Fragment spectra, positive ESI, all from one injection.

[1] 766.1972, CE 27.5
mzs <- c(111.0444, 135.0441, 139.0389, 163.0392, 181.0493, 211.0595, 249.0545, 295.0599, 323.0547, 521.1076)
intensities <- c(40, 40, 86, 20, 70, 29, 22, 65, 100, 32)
Likely formula C37H32O17 ([M+NH4]+, ion C37H36NO17+). Likely class: 2-arylbenzofuran flavonoids. Confidence 0.99.
Peak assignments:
521.1076: C27H21O11+
323.0547: C18H11O6+
295.0599: C17H11O5+
249.0545: C16H9O3+
211.0595: C10H11O5+
181.0493: C9H9O4+
163.0392: C9H7O3+
139.0389: C7H7O3+
135.0441: C8H7O2+
111.0444: C6H7O2+

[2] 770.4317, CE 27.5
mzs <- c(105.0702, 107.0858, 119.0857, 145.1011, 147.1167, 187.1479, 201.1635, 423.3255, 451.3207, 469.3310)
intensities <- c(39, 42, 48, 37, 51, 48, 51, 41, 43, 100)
Likely formula C39H60O14 ([M+NH4]+, ion C39H64NO14+). Confidence 0.99.
Peak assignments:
469.3310: C30H45O4+
451.3207: C30H43O3+
423.3255: C29H43O2+
201.1635: C15H21+
187.1479: C14H19+
147.1167: C11H15+
145.1011: C11H13+
119.0857: C9H11+
107.0858: C8H11+
105.0702: C8H9+

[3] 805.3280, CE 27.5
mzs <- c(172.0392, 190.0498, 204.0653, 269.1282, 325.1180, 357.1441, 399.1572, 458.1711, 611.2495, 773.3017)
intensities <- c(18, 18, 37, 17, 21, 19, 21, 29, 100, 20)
Tentative: Ep-PxB-5 (C41H48N4O13, [M+H]+), C=CC1=C(C)C(=Cc2[nH]c(C3c4[nH]c(Cc5[nH]c(C=O)c(C)c5CCOC5OC(CO)C(O)C(O)C5O)c(C)c4C(=O)C3C(=O)OC)c(CCC(=O)O)c2C)NC1=O, or a close isomer.
Peak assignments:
773.3017: C40H45N4O12+
458.1711: C26H24N3O5+
399.1572: C24H21N3O3+•
357.1441: C19H21N2O5+
325.1180: C18H17N2O4+
269.1282: C16H17N2O2+
204.0653: C11H10NO3+
190.0498: C10H8NO3+

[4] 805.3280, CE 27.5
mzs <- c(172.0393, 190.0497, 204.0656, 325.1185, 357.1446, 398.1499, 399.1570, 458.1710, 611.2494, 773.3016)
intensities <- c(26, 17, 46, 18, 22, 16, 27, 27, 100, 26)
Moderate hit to Ep-PxB-5, C=CC1=C(C)C(=Cc2[nH]c(C3c4[nH]c(Cc5[nH]c(C=O)c(C)c5CCOC5OC(CO)C(O)C(O)C5O)c(C)c4C(=O)C3C(=O)OC)c(CCC(=O)O)c2C)NC1=O; C41H48N4O13 as [M+H]+. The formula is firmer than the structure.
Peak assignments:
773.3016: C40H45N4O12+
458.1710: C26H24N3O5+
399.1570: C24H21N3O3+•
398.1499: C24H20N3O3+
357.1446: C19H21N2O5+
325.1185: C18H17N2O4+
204.0656: C11H10NO3+
190.0497: C10H8NO3+

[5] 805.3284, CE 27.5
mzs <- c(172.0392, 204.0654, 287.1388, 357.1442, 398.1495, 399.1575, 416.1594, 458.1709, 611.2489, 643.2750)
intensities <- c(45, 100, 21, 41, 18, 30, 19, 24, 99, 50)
Tentative: Ep-PxB-5 (C41H48N4O13, [M+H]+), C=CC1=C(C)C(=Cc2[nH]c(C3c4[nH]c(Cc5[nH]c(C=O)c(C)c5CCOC5OC(CO)C(O)C(O)C5O)c(C)c4C(=O)C3C(=O)OC)c(CCC(=O)O)c2C)NC1=O, or a close isomer.
Peak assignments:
458.1709: C26H24N3O5+
416.1594: C21H24N2O7+•
399.1575: C24H21N3O3+•
398.1495: C24H20N3O3+
357.1442: C19H21N2O5+
287.1388: C16H19N2O3+
204.0654: C11H10NO3+

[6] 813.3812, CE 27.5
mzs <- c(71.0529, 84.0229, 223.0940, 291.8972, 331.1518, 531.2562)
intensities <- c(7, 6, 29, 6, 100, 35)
Unknown.

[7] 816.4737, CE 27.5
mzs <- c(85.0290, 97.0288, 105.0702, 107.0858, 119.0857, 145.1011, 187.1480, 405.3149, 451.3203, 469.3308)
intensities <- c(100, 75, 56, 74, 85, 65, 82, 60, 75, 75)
Likely formula C41H66O15 ([M+NH4]+, ion C41H70NO15+). Confidence 0.99.
Peak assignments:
469.3308: C30H45O4+
405.3149: C29H41O+
187.1480: C14H19+
145.1011: C11H13+
119.0857: C9H11+
107.0858: C8H11+
105.0702: C8H9+
97.0288: C5H5O2+
85.0290: C4H5O2+

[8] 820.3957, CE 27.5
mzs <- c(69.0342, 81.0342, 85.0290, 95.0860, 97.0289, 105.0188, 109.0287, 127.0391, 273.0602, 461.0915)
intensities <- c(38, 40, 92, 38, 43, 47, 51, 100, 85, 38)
Likely formula C38H58O18 ([M+NH4]+, ion C38H62NO18+). Likely class: Prenol lipids. Confidence 0.95.
Peak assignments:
273.0602: C11H13O8+
127.0391: C6H7O3+
109.0287: C6H5O2+
105.0188: C3H5O4+
97.0289: C5H5O2+
95.0860: C7H11+
85.0290: C4H5O2+
81.0342: C5H5O+
69.0342: C4H5O+

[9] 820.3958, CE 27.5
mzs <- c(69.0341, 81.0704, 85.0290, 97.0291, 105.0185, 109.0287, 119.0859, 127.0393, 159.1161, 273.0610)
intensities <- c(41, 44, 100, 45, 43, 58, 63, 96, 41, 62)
Likely formula C38H58O18 ([M+NH4]+, ion C38H62NO18+). Likely class: Prenol lipids. Confidence 0.95.
Peak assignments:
273.0610: C11H13O8+
159.1161: C12H15+
127.0393: C6H7O3+
119.0859: C9H11+
109.0287: C6H5O2+
105.0185: C3H5O4+
97.0291: C5H5O2+
85.0290: C4H5O2+
81.0704: C6H9+
69.0341: C4H5O+

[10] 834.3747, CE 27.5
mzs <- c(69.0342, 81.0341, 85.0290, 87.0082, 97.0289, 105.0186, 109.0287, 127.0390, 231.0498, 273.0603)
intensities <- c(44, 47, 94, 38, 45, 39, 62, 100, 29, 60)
Likely formula C38H56O19 ([M+NH4]+, ion C38H60NO19+). Confidence 0.92.
Peak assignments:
273.0603: C11H13O8+
231.0498: C9H11O7+
127.0390: C6H7O3+
109.0287: C6H5O2+
105.0186: C3H5O4+
97.0289: C5H5O2+
87.0082: C3H3O3+
85.0290: C4H5O2+
81.0341: C5H5O+
69.0342: C4H5O+

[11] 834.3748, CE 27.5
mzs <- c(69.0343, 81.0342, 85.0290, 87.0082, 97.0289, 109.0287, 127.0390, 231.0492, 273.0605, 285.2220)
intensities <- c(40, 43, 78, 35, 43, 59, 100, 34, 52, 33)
Likely formula C38H56O19 ([M+NH4]+, ion C38H60NO19+). Confidence 0.92.
Peak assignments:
285.2220: C20H29O+
273.0605: C11H13O8+
127.0390: C6H7O3+
109.0287: C6H5O2+
97.0289: C5H5O2+
87.0082: C3H3O3+
85.0290: C4H5O2+
81.0342: C5H5O+
69.0343: C4H5O+

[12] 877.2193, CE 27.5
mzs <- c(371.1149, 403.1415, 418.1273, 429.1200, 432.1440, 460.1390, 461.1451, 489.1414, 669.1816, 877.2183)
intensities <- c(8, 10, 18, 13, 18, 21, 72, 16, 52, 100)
No annotation.

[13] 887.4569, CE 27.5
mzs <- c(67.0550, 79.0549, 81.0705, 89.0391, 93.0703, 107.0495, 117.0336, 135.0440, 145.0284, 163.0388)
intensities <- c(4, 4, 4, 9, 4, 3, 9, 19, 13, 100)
No annotation.

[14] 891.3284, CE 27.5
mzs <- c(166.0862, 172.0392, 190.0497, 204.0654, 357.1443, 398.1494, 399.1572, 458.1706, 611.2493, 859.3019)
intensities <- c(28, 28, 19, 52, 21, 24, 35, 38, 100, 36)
[M+H]+ of C44H50N4O16. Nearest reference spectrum Ep-PxB-4, C=CC1=C(C)C(=Cc2[nH]c(C3c4[nH]c(Cc5[nH]c(C=O)c(C)c5CCOC5OC(COC(=O)CC(=O)O)C(O)C(O)C5O)c(C)c4C(=O)C3C(=O)OC)c(CCC(=O)O)c2C)NC1=O; the fit is partial, so an isomer is as likely.
Peak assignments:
859.3019: C43H47N4O15+
458.1706: C26H24N3O5+
399.1572: C24H21N3O3+•
398.1494: C24H20N3O3+
357.1443: C19H21N2O5+
204.0654: C11H10NO3+
190.0497: C10H8NO3+
172.0392: C10H6NO2+
166.0862: C9H12NO2+

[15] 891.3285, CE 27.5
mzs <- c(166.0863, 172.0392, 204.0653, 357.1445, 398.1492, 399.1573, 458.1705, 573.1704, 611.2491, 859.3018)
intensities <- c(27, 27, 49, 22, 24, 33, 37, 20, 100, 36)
Formula C44H50N4O16, ion [M+H]+. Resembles Ep-PxB-4 (C1(OCCc2c(Cc3[nH]c4c(c3C)C(=O)C(C(=O)OC)C4c3[nH]c(C=C4NC(=O)C(C=C)=C4C)c(C)c3CCC(=O)O)[nH]c(C=O)c2C)OC(COC(=O)CC(=O)O)C(O)C(O)C1O) but not peak for peak; possibly an isomer.
Peak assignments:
859.3018: C43H47N4O15+
458.1705: C26H24N3O5+
399.1573: C24H21N3O3+•
398.1492: C24H20N3O3+
357.1445: C19H21N2O5+
204.0653: C11H10NO3+
172.0392: C10H6NO2+
166.0863: C9H12NO2+

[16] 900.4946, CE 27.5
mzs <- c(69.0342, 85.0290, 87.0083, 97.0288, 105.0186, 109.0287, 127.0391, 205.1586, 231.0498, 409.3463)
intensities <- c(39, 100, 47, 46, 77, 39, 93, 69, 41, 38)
Likely formula C45H70O17 ([M+NH4]+, ion C45H74NO17+). Confidence 0.95.
Peak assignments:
409.3463: C29H45O+
231.0498: C9H11O7+
205.1586: C14H21O+
127.0391: C6H7O3+
109.0287: C6H5O2+
105.0186: C3H5O4+
97.0288: C5H5O2+
87.0083: C3H3O3+
85.0290: C4H5O2+
69.0342: C4H5O+

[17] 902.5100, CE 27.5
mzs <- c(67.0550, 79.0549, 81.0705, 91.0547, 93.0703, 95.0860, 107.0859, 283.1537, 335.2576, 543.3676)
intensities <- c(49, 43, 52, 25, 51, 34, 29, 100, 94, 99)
Likely formula C45H72O17 ([M+NH4]+, ion C45H76NO17+). Confidence 0.94.
Peak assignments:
543.3676: C33H51O6+
335.2576: C21H35O3+
283.1537: C15H23O5+
107.0859: C8H11+
95.0860: C7H11+
93.0703: C7H9+
91.0547: C7H7+
81.0705: C6H9+
79.0549: C6H7+
67.0550: C5H7+
